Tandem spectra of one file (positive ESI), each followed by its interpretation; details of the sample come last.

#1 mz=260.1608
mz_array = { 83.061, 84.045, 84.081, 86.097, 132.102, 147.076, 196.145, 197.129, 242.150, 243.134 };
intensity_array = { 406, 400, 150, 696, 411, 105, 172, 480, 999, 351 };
label = ["C4H7N2+", "C4H6NO+", "C5H10N+", "C5H12N+", "C6H14NO2+", "C5H11N2O3+", "C10H18N3O+", "C10H17N2O2+", "C11H20N3O3+", "C11H19N2O4+"]
Call: C11H22N3O4+; most likely C11H21N3O4 as [M+H]+. No structure assigned. Likely class: Carboxylic acids and derivatives. (p = 0.97). It comes off at 0.5 min.
Structure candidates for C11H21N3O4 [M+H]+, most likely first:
  Gln-Ile, CCC(C)C(NC(=O)C(N)CCC(N)=O)C(=O)O 0.10
  Gln-Leu, CC(C)CC(NC(=O)C(N)CCC(N)=O)C(=O)O 0.06
  something else 0.84

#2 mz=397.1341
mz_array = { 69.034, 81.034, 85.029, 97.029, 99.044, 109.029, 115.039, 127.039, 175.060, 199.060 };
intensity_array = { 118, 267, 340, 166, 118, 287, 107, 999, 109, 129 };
label = ["C4H5O+", "C5H5O+", "C4H5O2+", "C5H5O2+", "C5H7O2+", "C6H5O2+", "C5H7O3+", "C6H7O3+", "C7H11O5+", "C9H11O5+"]
Call: Best ion formula, uncertain: C15H25O12+. (p = 0.79). It comes off at 0.4 min.

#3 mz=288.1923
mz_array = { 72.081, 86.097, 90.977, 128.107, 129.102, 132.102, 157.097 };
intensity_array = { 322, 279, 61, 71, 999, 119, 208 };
label = ["C4H10N+", "C5H12N+", "", "", "C6H13N2O+", "C6H14NO2+", ""]
Call: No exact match. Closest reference: ValylIsoleucine, CCC(C)C(NC(=O)C(N)C(C)C)C(=O)O ([M+H]+ 231.1703), shifted by +57.0215 (+C2H3NO). So [M+H]+ of C13H25N3O4. The formula is firmer than the structure. It comes off at 2.1 min.

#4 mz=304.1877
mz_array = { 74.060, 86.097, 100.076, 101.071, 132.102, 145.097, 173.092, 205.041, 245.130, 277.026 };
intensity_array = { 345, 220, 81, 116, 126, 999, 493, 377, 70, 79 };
label = ["C3H8NO+", "C5H12N+", "C5H10NO+", "C4H9N2O+", "C6H14NO2+", "C6H13N2O2+", "C7H13N2O3+", "", "", ""]
Call: C13H26N3O5+; most likely C13H25N3O5 as [M+H]+. No structure assigned. Likely class: Polypeptides. (p = 0.94). It comes off at 0.9 min.
Structure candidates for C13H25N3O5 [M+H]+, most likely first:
  Ala-Thr-Leu, CC(C)CC(NC(=O)C(NC(=O)C(C)N)C(C)O)C(=O)O 0.10
  Thr-Ala-Leu, CC(C)CC(NC(=O)C(C)NC(=O)C(N)C(C)O)C(=O)O 0.06
  Ala-Thr-Ile, CCC(C)C(NC(=O)C(NC(=O)C(C)N)C(C)O)C(=O)O 0.04
  something else 0.80

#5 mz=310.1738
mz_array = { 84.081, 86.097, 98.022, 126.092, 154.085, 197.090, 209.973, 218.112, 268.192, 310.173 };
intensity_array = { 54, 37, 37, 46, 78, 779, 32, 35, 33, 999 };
label = ["C5H10N+", "C5H12N+", "C2H5NNaO2+", "C7H12NO+", "C6H13NNaO2+", "C7H14N2NaO3+", "", "C6H17N3NaO4+", "", "C13H25N3NaO4+ precursor"]
Call: C13H25N3NaO4+; most likely C13H25N3O4 as [M+Na]+. No structure assigned. (p = 0.96). It comes off at 2.1 min.

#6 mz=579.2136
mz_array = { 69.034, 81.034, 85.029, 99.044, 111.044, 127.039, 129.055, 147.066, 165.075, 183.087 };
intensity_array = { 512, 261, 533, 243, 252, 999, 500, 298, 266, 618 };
label = ["C4H5O+", "C5H5O+", "C4H5O2+", "C5H7O2+", "C6H7O2+", "C6H7O3+", "C6H9O3+", "C6H11O4+", "C6H13O5+", "C6H15O6+"]
Call: Composition C21H39O18+; not identified further. (p = 0.97). It comes off at 0.4 min.

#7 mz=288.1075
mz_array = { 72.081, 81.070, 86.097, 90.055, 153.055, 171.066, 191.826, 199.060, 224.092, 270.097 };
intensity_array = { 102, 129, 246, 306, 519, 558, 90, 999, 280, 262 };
label = ["C4H10N+", "C6H9+", "C5H12N+", "C3H8NO2+", "C8H9O3+", "C8H11O4+", "", "C9H11O5+", "C11H14NO4+", "C12H16NO6+"]
Call: C12H18NO7+; most likely C12H17NO7 as [M+H]+. No structure assigned. Likely class: Carboxylic acids and derivatives. (p = 0.93). It comes off at 0.7 min.

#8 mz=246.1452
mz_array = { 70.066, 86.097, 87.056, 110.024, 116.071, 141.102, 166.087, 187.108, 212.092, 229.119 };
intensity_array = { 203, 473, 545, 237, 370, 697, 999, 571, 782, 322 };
label = ["C4H8N+", "C5H12N+", "C3H7N2O+", "C5H4NO2+", "C5H10NO2+", "C7H13N2O+", "C9H12NO2+", "C8H15N2O3+", "", "C10H17N2O4+"]
Call: C10H20N3O4+; most likely C10H19N3O4 as [M+H]+. No structure assigned. Likely class: Carboxylic acids and derivatives. (p = 1.00). It comes off at 0.5 min.
Structure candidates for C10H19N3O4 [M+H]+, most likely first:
  Asparaginyl-Isoleucine, CCC(C)C(NC(=O)C(N)CC(N)=O)C(=O)O 0.11
  Asn-Leu, CC(C)CC(NC(=O)C(N)CC(N)=O)C(=O)O 0.05
  something else 0.84

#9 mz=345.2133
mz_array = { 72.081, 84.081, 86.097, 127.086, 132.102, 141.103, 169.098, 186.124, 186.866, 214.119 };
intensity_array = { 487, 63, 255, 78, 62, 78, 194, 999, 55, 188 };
label = ["C4H10N+", "C5H10N+", "C5H12N+", "C6H11N2O+", "C6H14NO2+", "C7H13N2O+", "C8H13N2O2+", "C8H16N3O2+", "", "C9H16N3O3+"]
Call: C15H29N4O5+; most likely C15H28N4O5 as [M+H]+. No structure assigned. (p = 0.96). It comes off at 2.1 min.
Structure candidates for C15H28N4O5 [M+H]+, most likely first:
  Asn-Val-Ile, CCC(C)C(NC(=O)C(NC(=O)C(N)CC(N)=O)C(C)C)C(=O)O 0.11
  Asn-Val-Leu, CC(C)CC(NC(=O)C(NC(=O)C(N)CC(N)=O)C(C)C)C(=O)O 0.05
  something else 0.84

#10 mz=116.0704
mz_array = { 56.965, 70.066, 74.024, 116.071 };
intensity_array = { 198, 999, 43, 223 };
label = ["", "C4H8N+ pyrrolinium (proline/pyrrolidine immonium)", "C2H4NO2+", "C5H10NO2+ precursor"]
Call: Best structure, with high confidence: Proline, O=C(O)C1CCCN1 (C5H9NO2, [M+H]+). Likely class: Carboxylic acids and derivatives. (p = 0.92). It comes off at 0.2 min.
Structure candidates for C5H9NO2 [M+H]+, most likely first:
  Proline, O=C(O)C1CCCN1 0.92
  something else 0.08

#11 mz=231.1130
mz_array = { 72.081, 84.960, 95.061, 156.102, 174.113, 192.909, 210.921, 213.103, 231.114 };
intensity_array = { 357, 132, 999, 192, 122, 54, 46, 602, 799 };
label = ["C4H10N+", "", "C5H7N2+", "", "", "", "", "C13H13N2O+", "C13H15N2O2+ precursor"]
Call: C13H15N2O2+; most likely C13H14N2O2 as [M+H]+. No structure assigned. (p = 0.71). It comes off at 2.1 min.

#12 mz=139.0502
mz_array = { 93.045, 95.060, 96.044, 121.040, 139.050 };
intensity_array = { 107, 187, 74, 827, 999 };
label = ["C5H5N2+", "C5H7N2+", "", "C6H5N2O+", "C6H7N2O2+ precursor"]
Call: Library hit: Urocanic acid; C6H6N2O2; [M+H]+; C(=Cc1c[nH]cn1)C(=O)O. Belongs to Organoheterocyclic compounds / Azoles. It comes off at 0.3 min.

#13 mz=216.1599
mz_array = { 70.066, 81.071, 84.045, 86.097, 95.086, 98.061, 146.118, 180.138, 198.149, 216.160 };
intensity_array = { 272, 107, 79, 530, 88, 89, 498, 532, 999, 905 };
label = ["C4H8N+", "C6H9+", "C4H6NO+", "C5H12N+", "C7H11+", "C5H8NO+", "C7H16NO2+", "C11H18NO+", "C11H20NO2+", "C11H22NO3+ precursor"]
Call: C11H22NO3+; most likely C11H21NO3 as [M+H]+. No structure assigned. (p = 0.86). It comes off at 2.1 min.

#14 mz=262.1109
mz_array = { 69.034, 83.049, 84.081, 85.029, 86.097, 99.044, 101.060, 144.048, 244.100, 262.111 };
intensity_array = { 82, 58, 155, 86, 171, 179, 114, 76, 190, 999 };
label = ["C4H5O+", "C5H7O+", "C5H10N+", "C4H5O2+", "C5H12N+", "C5H7O2+", "C5H9O2+", "C6H10NOS+", "C11H18NO3S+", "C11H20NO4S+ precursor"]
Call: Best ion formula, uncertain: C11H20NO4S+. (p = 0.74). It comes off at 0.4 min.

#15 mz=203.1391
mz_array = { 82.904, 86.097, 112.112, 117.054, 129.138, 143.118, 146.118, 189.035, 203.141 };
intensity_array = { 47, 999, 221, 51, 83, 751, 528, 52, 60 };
label = ["", "C5H12N+", "C7H14N+", "C5H9O3+", "C7H17N2+", "C7H15N2O+", "C7H16NO2+", "", "C9H19N2O3+ precursor"]
Call: Composition C9H19N2O3+; not identified further. Likely class: Carboxylic acids and derivatives. (p = 1.00). It comes off at 1.9 min.

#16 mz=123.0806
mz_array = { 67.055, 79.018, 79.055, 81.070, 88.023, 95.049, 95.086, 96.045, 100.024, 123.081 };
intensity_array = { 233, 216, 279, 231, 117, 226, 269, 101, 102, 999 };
label = ["C5H7+", "C5H3O+", "C6H7+", "C6H9+", "", "C6H7O+", "C7H11+", "", "", "C8H11O+ precursor"]
Call: Composition C8H11O+; not identified further. (p = 1.00). It comes off at 2.2 min.

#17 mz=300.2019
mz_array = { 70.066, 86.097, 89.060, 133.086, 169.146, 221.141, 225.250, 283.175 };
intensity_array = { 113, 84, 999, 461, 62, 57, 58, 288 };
label = ["", "", "C4H9O2+", "C6H13O3+", "", "", "", "C12H27O7+"]
Call: Best structure, with high confidence: Hexaethylene glycol, OCCOCCOCCOCCOCCOCCO (C12H26O7, [M+NH4]+). Likely class: Organooxygen compounds. (p = 0.96). It comes off at 1.7 min.
Structure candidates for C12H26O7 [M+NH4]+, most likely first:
  Hexaethylene glycol, OCCOCCOCCOCCOCCOCCO 0.96
  something else 0.04

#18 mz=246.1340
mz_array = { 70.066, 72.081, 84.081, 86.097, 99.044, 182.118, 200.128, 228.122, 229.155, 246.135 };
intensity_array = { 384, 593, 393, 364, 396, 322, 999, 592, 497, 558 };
label = ["C4H8N+", "C4H10N+", "C5H10N+", "C5H12N+", "C5H7O2+", "C10H16NO2+", "C10H18NO3+", "C11H18NO4+", "", "C11H20NO5+ precursor"]
Call: C11H20NO5+; most likely C11H19NO5 as [M+H]+. No structure assigned. Likely class: Carboxylic acids and derivatives. (p = 0.82). It comes off at 0.4 min.

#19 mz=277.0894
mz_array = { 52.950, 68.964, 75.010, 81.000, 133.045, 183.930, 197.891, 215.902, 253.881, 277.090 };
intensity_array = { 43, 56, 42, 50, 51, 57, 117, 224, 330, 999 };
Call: No confident match or formula. It comes off at 1.3 min.

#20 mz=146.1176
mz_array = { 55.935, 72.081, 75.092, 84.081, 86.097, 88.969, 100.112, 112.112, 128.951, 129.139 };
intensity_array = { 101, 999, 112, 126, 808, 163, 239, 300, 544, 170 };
label = ["", "C4H10N+", "", "C5H10N+", "C5H12N+", "", "C6H14N+", "", "", ""]
Call: Composition C7H16NO2+; not identified further. (p = 1.00). It comes off at 0.7 min.

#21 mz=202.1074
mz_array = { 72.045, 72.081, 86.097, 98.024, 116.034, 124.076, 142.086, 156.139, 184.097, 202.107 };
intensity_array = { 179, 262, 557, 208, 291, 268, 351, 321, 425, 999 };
label = ["C3H6NO+", "C4H10N+", "C5H12N+", "C4H4NO2+", "C4H6NO3+", "C7H10NO+", "C7H12NO2+", "", "C9H14NO3+", "C9H16NO4+ precursor"]
Call: Composition C9H16NO4+; not identified further. Likely class: Organooxygen compounds. (p = 1.00). It comes off at 0.5 min.

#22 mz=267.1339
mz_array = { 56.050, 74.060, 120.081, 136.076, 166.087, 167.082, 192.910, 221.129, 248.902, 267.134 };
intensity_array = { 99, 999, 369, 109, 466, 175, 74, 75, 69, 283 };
label = ["C3H6N+", "C3H8NO+", "C8H10N+", "C8H10NO+", "C9H12NO2+", "", "", "C12H17N2O2+", "", "C13H19N2O4+ precursor"]
Call: [M+H]+ of C13H18N2O4. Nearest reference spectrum H-Thr-Phe-OH, CC(O)C(N)C(=O)NC(Cc1ccccc1)C(=O)O; the fit is partial, so an isomer is as likely. Belongs to Carboxylic acids and derivatives. It comes off at 0.9 min.

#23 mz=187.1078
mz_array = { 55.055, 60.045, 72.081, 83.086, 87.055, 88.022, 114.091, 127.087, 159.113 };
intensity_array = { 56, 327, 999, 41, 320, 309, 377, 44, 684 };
label = ["C4H7+", "C2H6NO+", "C4H10N+", "C6H11+", "C3H7N2O+", "", "C6H12NO+", "C6H11N2O+", "C7H15N2O2+"]
Call: Composition C8H15N2O3+; not identified further. Likely class: Carboxylic acids and derivatives. (p = 1.00). It comes off at 2.1 min.

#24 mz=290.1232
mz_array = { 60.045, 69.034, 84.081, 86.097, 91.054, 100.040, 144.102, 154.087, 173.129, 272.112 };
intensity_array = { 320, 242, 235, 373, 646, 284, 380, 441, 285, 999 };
label = ["C2H6NO+", "C4H5O+", "C5H10N+", "C5H12N+", "C7H7+", "C4H6NO2+", "C7H14NO2+", "C8H12NO2+", "", "C12H18NO6+"]
Call: C12H20NO7+; most likely C12H19NO7 as [M+H]+. No structure assigned. (p = 0.94). It comes off at 0.5 min.

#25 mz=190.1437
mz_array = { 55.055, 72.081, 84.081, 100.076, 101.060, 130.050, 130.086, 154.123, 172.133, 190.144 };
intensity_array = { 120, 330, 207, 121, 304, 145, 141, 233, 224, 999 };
label = ["C4H7+", "C4H10N+", "C5H10N+", "C5H10NO+", "C5H9O2+", "", "C6H12NO2+", "C9H16NO+", "C9H18NO2+", "C9H20NO3+ precursor"]
Call: C9H20NO3+; most likely C9H19NO3 as [M+H]+. No structure assigned. (p = 0.99). It comes off at 0.4 min.
Structure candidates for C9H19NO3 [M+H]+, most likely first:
  CC(O)C(C)NCCCCC(=O)O (in silico) 0.08
  5-(4-hydroxybutylamino)pentanoic acid, O=C(O)CCCCNCCCCO 0.07
  something else 0.85

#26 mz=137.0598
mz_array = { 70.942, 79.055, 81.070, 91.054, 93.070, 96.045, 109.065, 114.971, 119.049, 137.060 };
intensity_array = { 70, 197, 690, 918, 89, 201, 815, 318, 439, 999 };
label = ["", "C6H7+", "C6H9+", "C7H7+", "C7H9+", "", "C7H9O+", "", "C8H7O+", "C8H9O2+ precursor"]
Call: Composition C8H9O2+; not identified further. (p = 1.00). It comes off at 0.6 min.
Structure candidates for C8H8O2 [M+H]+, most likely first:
  Phenylacetic acid, O=C(O)Cc1ccccc1 0.13
  5-[(E)-but-2-enylidene]furan-2-one, CC=CC=C1C=CC(=O)O1 0.03
  something else 0.84

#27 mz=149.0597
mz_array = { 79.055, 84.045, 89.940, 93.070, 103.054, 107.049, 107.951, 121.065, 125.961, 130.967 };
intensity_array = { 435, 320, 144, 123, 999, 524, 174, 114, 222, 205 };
label = ["C6H7+", "", "", "C7H9+", "C8H7+", "C7H7O+", "", "C8H9O+", "", ""]
Call: C9H9O2+; most likely C9H8O2 as [M+H]+. No structure assigned. (p = 0.96). It comes off at 0.5 min.

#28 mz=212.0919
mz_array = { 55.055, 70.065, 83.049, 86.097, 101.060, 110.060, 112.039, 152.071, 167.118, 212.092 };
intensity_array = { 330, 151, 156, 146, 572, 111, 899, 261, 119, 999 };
label = ["C4H7+", "C4H8N+", "C5H7O+", "", "C5H9O2+", "C6H8NO+", "C5H6NO2+", "C8H10NO2+", "", "C10H14NO4+ precursor"]
Call: C10H14NO4+; most likely C10H13NO4 as [M+H]+. No structure assigned. (p = 0.81). It comes off at 0.5 min.

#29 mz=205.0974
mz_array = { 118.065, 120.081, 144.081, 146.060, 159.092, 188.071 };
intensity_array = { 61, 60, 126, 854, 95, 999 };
label = ["C8H8N+", "", "C10H10N+", "C9H8NO+", "C10H11N2+", "C11H10NO2+"]
Call: Neutral formula C11H12N2O2 ([M+H]+); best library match Tryptophan, SMILES NC(Cc1c[nH]c2ccccc12)C(=O)O. The spectrum does not separate it from O=C(O)CNCc1c[nH]c2ccccc12. (Indoles and derivatives). It comes off at 0.9 min.

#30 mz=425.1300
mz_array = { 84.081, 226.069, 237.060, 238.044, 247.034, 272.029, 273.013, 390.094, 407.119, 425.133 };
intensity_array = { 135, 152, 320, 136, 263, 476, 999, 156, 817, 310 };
label = ["C5H10N+", "", "C10H10FN4S+", "", "C12H8FN2OS+", "", "", "C19H13FN7S+", "C19H16FN8S+", "C19H18FN8OS+ precursor"]
Call: Formula C19H17FN8OS ([M+H]+), rings plus double bonds: 15. No structure assigned. It comes off at 2.0 min.

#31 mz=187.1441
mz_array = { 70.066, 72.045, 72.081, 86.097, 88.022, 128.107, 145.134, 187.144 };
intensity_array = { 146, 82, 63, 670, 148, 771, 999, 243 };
label = ["", "C3H6NO+", "", "C5H12N+", "", "C7H14NO+", "C7H17N2O+", "C9H19N2O2+ precursor"]
Call: Neutral formula C9H18N2O2 ([M+H]+); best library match N-(5-acetamidopentyl)acetamide, SMILES CC(=O)NCCCCCNC(C)=O. Belongs to Carboxylic acids and derivatives. It comes off at 0.7 min.

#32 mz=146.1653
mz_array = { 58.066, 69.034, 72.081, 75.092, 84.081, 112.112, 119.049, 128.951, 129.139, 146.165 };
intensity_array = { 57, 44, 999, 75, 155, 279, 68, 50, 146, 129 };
label = ["C3H8N+", "", "C4H10N+", "C3H11N2+", "", "", "", "", "C7H17N2+", "C7H20N3+ precursor"]
Call: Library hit: spermidine; C7H19N3; [M+H]+; NCCCCNCCCN. Compound class: Organic nitrogen compounds > Organonitrogen compounds. It comes off at 0.4 min.

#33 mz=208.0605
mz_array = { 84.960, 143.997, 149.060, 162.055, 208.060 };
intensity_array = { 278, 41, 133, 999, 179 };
label = ["", "", "C9H9O2+", "C9H8NO2+", "C10H10NO4+ precursor"]
Call: C10H10NO4+; most likely C10H9NO4 as [M+H]+. No structure assigned. (p = 0.91). It comes off at 1.5 min.

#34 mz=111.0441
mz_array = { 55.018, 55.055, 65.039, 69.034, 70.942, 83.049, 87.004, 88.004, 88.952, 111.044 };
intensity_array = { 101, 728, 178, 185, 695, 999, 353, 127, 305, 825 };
label = ["C3H3O+", "C4H7+", "C5H5+", "C4H5O+", "", "C5H7O+", "", "", "", "C6H7O2+ precursor"]
Call: Composition C6H7O2+; not identified further. (p = 1.00). It comes off at 0.6 min.

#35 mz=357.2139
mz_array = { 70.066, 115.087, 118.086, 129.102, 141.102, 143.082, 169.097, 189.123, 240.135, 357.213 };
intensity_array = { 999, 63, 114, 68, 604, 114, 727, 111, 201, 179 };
label = ["C4H8N+", "C5H11N2O+", "C5H12NO2+", "C6H13N2O+", "C7H13N2O+", "C6H11N2O2+", "C8H13N2O2+", "C8H17N2O3+", "C11H18N3O3+", "C16H29N4O5+ precursor"]
Call: C16H29N4O5+; most likely C16H28N4O5 as [M+H]+. No structure assigned. Likely class: Polypeptides. (p = 1.00). It comes off at 0.6 min.
Structure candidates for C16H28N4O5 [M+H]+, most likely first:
  CC(NC(=O)C(C)NC(=O)C1CCCN1)C(=O)NC(C(=O)O)C(C)C (in silico) 0.22
  something else 0.78

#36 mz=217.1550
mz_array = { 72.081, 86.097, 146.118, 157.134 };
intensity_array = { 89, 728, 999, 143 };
label = ["C4H10N+", "C5H12N+", "C7H16NO2+", "C8H17N2O+"]
Call: C10H21N2O3+; most likely C10H20N2O3 as [M+H]+. No structure assigned. Likely class: Carboxylic acids and derivatives. (p = 0.99). It comes off at 2.0 min.

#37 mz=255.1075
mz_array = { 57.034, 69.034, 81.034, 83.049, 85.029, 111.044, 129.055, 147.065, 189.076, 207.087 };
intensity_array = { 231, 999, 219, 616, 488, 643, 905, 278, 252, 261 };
label = ["C3H5O+", "C4H5O+", "C5H5O+", "C5H7O+", "C4H5O2+", "C6H7O2+", "C6H9O3+", "C6H11O4+", "C8H13O5+", "C8H15O6+"]
Call: C9H19O8+; most likely C9H18O8 as [M+H]+. No structure assigned. (p = 0.96). It comes off at 0.3 min.
Structure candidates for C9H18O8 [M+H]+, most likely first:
  O=C(CCO)OCC(O)C(O)C(O)C(O)CO (in silico) 0.10
  CC(O)C(=O)OCC(O)C(O)C(O)C(O)CO 0.07
  CC(OCC(O)C(O)C(O)C(O)CO)C(=O)O 0.04
  OCC(O)C(O)C1OC(CO)C(O)C(O)C1O 0.03
  something else 0.76

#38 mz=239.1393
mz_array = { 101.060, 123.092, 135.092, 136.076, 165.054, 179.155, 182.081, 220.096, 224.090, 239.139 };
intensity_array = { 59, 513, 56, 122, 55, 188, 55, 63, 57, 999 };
label = ["C5H9O2+", "C7H11N2+", "C8H11N2+", "C8H10NO+", "C9H9O3+", "", "C9H12NO3+", "", "", "C12H19N2O3+ precursor"]
Call: C12H19N2O3+; most likely C12H18N2O3 as [M+H]+. No structure assigned. (p = 0.82). It comes off at 0.5 min.
Structure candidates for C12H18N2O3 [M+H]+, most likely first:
  NCCCNC(Cc1ccc(O)cc1)C(=O)O 0.37
  something else 0.63

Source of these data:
Source: Rattus norvegicus
Mass spectrometer: Q Exactive
Preparation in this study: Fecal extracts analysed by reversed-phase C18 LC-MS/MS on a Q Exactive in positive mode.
Material: feces
Treatment: prebiotic diet
Setting: chronic disruption of rhythms
Data set: ONR Primary - Rat - fecal
Keywords: ONR, Stool, metabolomics, sleep, GNPS
